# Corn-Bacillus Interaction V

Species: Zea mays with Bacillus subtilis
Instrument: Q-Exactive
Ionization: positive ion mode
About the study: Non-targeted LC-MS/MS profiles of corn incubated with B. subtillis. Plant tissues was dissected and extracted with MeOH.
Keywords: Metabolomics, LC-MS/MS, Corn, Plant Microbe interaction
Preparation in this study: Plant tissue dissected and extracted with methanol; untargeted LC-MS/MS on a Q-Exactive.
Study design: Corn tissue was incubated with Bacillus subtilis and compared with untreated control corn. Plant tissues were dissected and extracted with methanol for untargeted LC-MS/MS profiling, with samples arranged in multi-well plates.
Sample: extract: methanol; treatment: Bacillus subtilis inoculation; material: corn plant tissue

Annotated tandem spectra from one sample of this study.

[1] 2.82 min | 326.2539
81.0707 | 69 = C6H9+ / 99.0815 | 54 = C6H11O+ / 117.0910 | 1000 = C6H13O2+ / 118.0942 | 86 / 121.0298 | 67 /
123.1170 | 114 = C9H15+ / 143.0942 | 92 / 145.0514 | 67 / 175.1331 | 261 = C9H19O3+ (C6H17NO3 lost) / 190.1273 | 65 /
193.1456 | 62 / 202.1075 | 155 / 309.2265 | 389 = C15H33O6+ (NH3 lost) / 310.2355 | 103
Annotation: Likely formula C15H32O6 ([M+NH4]+, ion C15H36NO6+). Likely class: Organooxygen compounds.
Chance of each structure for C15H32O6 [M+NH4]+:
OCCCOCCCOCCCOCCCOCCCO 0.10
PPG (5), CC(O)COC(C)COC(C)COC(C)COC(C)CO 0.06
something else 0.84

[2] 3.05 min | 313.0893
81.0706 | 52 = C6H9+ / 84.9606 | 138 / 99.0449 | 85 = C5H7O2+ / 123.1178 | 51 = C9H15+ (C3H3NaO8 lost) / 155.0316 | 286 = C5H8NaO4+ (C7H10O4 lost) /
159.0650 | 311 = C7H11O4+ (C5H7NaO4 lost) / 181.0473 | 267 = C7H10NaO4+ (C5H8O4 lost) / 192.9136 | 118 / 202.1094 | 83 / 220.9090 | 106 /
232.9311 | 98 / 248.9008 | 233 / 266.9154 | 126 / 313.0880 | 1000 = C12H18NaO8+ (precursor)
Annotation: Likely formula C12H18O8 ([M+Na]+, ion C12H18NaO8+).
Chance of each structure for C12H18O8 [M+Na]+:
COC(=O)CCC(=O)OCCOC(=O)CCC(=O)OC 0.17
2,3-diacetyloxypropyl 2-acetyloxypropanoate, CC(=O)OCC(COC(=O)C(C)OC(C)=O)OC(C)=O 0.06
2-(2-acetyloxypropanoyloxy)ethyl 2-acetyloxypropanoate, CC(=O)OC(C)C(=O)OCCOC(=O)C(C)OC(C)=O 0.06
something else 0.71

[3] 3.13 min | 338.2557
81.0708 | 52 = C6H9+ / 86.9504 | 36 / 101.0598 | 1000 = C5H9O2+ / 102.0639 | 51 / 125.0979 | 40 /
135.1184 | 40 / 184.1721 | 40 / 232.9317 | 48 / 250.9419 | 55 / 293.0829 | 75 /
293.1987 | 73 / 303.1649 | 52 / 315.8894 | 76
Annotation: Likely formula C16H32O6 ([M+NH4]+, ion C16H36NO6+).

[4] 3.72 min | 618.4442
87.0448 | 63 = C4H7O2+ / 89.0597 | 1000 = C4H9O2+ / 90.0636 | 29 / 117.0921 | 35 / 131.0714 | 33 /
133.0875 | 239 / 140.0692 | 22 / 177.1121 | 385 = C8H17O4+ / 178.1182 | 21 / 195.1251 | 25 /
235.1569 | 62 / 388.6772 | 18 / 453.4765 | 18 / 520.5211 | 17
Annotation: The ion is C29H64NO12+. Likely class: Organooxygen compounds.

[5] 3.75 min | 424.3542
96.0807 | 69 = C6H10N+ / 113.1074 | 61 = C6H13N2+ / 114.0914 | 226 = C6H12NO+ / 197.2012 | 149 = C12H25N2+ / 198.1879 | 99 /
209.1649 | 111 = C12H21N2O+ / 226.1912 | 51 = C12H24N3O+ (C12H22O2 lost) / 293.2581 | 343 = C18H33N2O+ (C6H13NO2 lost) / 294.2661 | 75 / 310.2852 | 47 = C18H36N3O+ (C6H10O2 lost) /
311.2742 | 56 = C23H35+ (CH11N3O3 lost) / 406.3427 | 646 = C24H44N3O2+ (H2O lost) / 407.3458 | 205 / 424.3533 | 1000 = C24H46N3O3+ (precursor)
Annotation: The ion is C24H46N3O3+.

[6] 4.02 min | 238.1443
89.0605 | 69 / 95.0864 | 62 = C7H11+ (C6H9NO3 lost) / 103.0760 | 35 / 109.0660 | 78 = C7H9O+ (C6H11NO2 lost) / 109.1023 | 78 = C8H13+ (C5H7NO3 lost) /
123.0814 | 32 / 136.1135 | 33 / 137.0971 | 33 / 163.0771 | 61 / 178.1226 | 1000 = C11H16NO+ (C2H4O2 lost) /
179.1284 | 102 / 193.0036 | 41 / 198.1879 | 87 / 238.1437 | 862 = C13H20NO3+ (precursor)
Annotation: The ion is C13H20NO3+.

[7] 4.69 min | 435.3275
81.0708 | 248 = C6H9+ / 89.0598 | 428 / 95.0856 | 527 = C7H11+ / 107.0867 | 263 = C8H11+ / 109.1012 | 350 = C8H13+ /
119.0869 | 318 = C9H11+ / 121.1025 | 246 = C9H13+ / 135.1183 | 236 / 145.1033 | 213 / 159.1190 | 255 /
173.1349 | 247 / 201.1666 | 305 / 389.3270 | 291 / 435.3254 | 1000 = C30H43O2+ (precursor)
Annotation: The ion is C30H43O2+. Likely class: Prenol lipids.

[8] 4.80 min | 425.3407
95.0855 | 604 = C7H11+ / 107.0855 | 581 = C8H11+ / 119.0870 | 453 / 121.1011 | 545 = C9H13+ / 135.1168 | 362 = C10H15+ /
145.1014 | 349 = C11H13+ / 147.1169 | 735 = C11H15+ / 159.1191 | 387 / 173.1324 | 381 = C13H17+ / 187.1482 | 691 = C14H19+ /
189.1666 | 385 / 201.1638 | 1000 = C15H21+ / 203.1799 | 535 = C15H23+ / 205.1588 | 707 = C14H21O+
Annotation: The ion is C29H45O2+. Likely class: Prenol lipids.

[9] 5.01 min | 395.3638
81.0700 | 29 = C6H9+ / 93.0699 | 16 / 95.0856 | 25 / 107.0856 | 22 / 121.1012 | 23 /
163.1483 | 24 / 180.1745 | 54 = C12H22N+ / 197.2012 | 633 = C12H25N2+ (C12H22O2 lost) / 198.1852 | 42 = C12H24NO+ (C12H23NO lost) / 198.2044 | 100 /
377.3526 | 357 = C24H45N2O+ (H2O lost) / 378.3557 | 117 / 379.3144 | 22 / 395.3632 | 1000 = C24H47N2O2+ (precursor)
Annotation: Best ion formula, uncertain: C24H47N2O2+.

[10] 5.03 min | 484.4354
81.0700 | 76 = C6H9+ / 89.0598 | 197 / 95.0856 | 85 = C7H11+ / 102.0913 | 181 = C5H12NO+ / 109.1014 | 66 = C8H13+ /
123.1169 | 63 = C9H15+ / 133.0860 | 62 / 309.2780 | 143 = C20H37O2+ (C9H21NO2 lost) / 326.3051 | 119 = C20H40NO2+ (C9H18O2 lost) / 366.3369 | 161 = C23H44NO2+ (C6H14O2 lost) /
384.3472 | 567 = C23H46NO3+ (C6H12O lost) / 385.3505 | 161 / 439.3224 | 97 / 484.4352 | 1000 = C29H58NO4+ (precursor)
Annotation: The ion is C29H58NO4+. Likely class: Fatty Acyls.

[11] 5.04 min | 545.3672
87.0449 | 34 = C4H7O2+ / 89.0597 | 121 = C4H9O2+ / 95.0855 | 55 = C7H11+ / 102.0685 | 28 / 103.0401 | 124 = C4H7O3+ /
107.0866 | 32 = C8H11+ / 121.1022 | 33 = C9H13+ / 123.1182 | 28 / 133.0860 | 57 = C6H13O3+ / 177.1148 | 29 /
180.0899 | 31 / 503.3207 | 78 = C24H48NaO9+ (C3H6 lost) / 528.4872 | 46 / 545.3663 | 1000 = C27H54NaO9+ (precursor)
Annotation: Likely formula C27H54O9 ([M+Na]+, ion C27H54NaO9+). Likely class: Organooxygen compounds. Another ion of the same compound would help confirm this.

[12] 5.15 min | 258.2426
81.0708 | 281 = C6H9+ (C9H23NO2 lost) / 83.0857 | 554 = C6H11+ (C9H21NO2 lost) / 95.0855 | 516 = C7H11+ (C8H21NO2 lost) / 97.1011 | 437 = C7H13+ (C8H19NO2 lost) / 107.0867 | 307 = C8H11+ (C7H21NO2 lost) /
109.1024 | 419 = C8H13+ (C7H19NO2 lost) / 111.1179 | 256 = C8H15+ (C7H17NO2 lost) / 121.1013 | 398 = C9H13+ (C6H19NO2 lost) / 123.1169 | 369 = C9H15+ (C6H17NO2 lost) / 135.1170 | 399 = C10H15+ (C5H17NO2 lost) /
149.1326 | 451 / 205.1957 | 515 = C15H25+ (2 H2O + NH3 lost) / 223.2052 | 446 = C15H27O+ (H2O + NH3 lost) / 240.2328 | 1000 = C15H30NO+ (H2O lost)
Annotation: The ion is C15H32NO2+.

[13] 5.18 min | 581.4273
80.0552 | 304 / 81.0700 | 382 = C6H9+ / 87.0441 | 473 = C4H7O2+ / 89.0597 | 1000 = C4H9O2+ / 99.0805 | 454 = C6H11O+ /
102.0674 | 383 / 115.0753 | 498 = C6H11O2+ / 117.0912 | 525 = C6H13O2+ / 133.0860 | 756 = C6H13O3+ / 157.1223 | 894 = C9H17O2+ /
177.1125 | 441 = C8H17O4+ / 221.1413 | 302 / 311.2233 | 261 = C18H31O4+ / 447.3537 | 302
Annotation: The ion is C30H61O10+. Another ion of the same compound would help confirm this.

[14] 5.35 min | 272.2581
81.0701 | 334 = C6H9+ (C10H25NO2 lost) / 83.0864 | 577 = C6H11+ (C10H23NO2 lost) / 95.0856 | 372 = C7H11+ (C9H23NO2 lost) / 97.1012 | 365 = C7H13+ (C9H21NO2 lost) / 109.1011 | 246 = C8H13+ (C8H21NO2 lost) /
121.1026 | 186 / 135.1186 | 306 / 149.1345 | 221 / 163.1506 | 184 / 219.2110 | 261 = C16H27+ (2 H2O + NH3 lost) /
231.1203 | 217 / 237.2218 | 376 = C16H29O+ (H2O + NH3 lost) / 254.2477 | 1000 = C16H32NO+ (H2O lost) / 255.2551 | 210
Annotation: The ion is C16H34NO2+.

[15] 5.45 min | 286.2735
81.0700 | 448 = C6H9+ / 83.0856 | 623 = C6H11+ / 95.0855 | 499 = C7H11+ (C10H25NO2 lost) / 97.1012 | 618 = C7H13+ (C10H23NO2 lost) / 107.0856 | 215 = C8H11+ (C9H25NO2 lost) /
109.1012 | 320 = C8H13+ (C9H23NO2 lost) / 111.1170 | 254 = C8H15+ (C9H21NO2 lost) / 121.1012 | 342 = C9H13+ (C8H23NO2 lost) / 135.1167 | 358 = C10H15+ (C7H21NO2 lost) / 149.1325 | 233 = C11H17+ (C6H19NO2 lost) /
233.2263 | 374 = C17H29+ (2 H2O + NH3 lost) / 251.2364 | 312 = C17H31O+ (H2O + NH3 lost) / 268.2630 | 1000 = C17H34NO+ (H2O lost) / 269.2678 | 257
Annotation: The ion is C17H36NO2+. Likely class: Fatty Acyls.
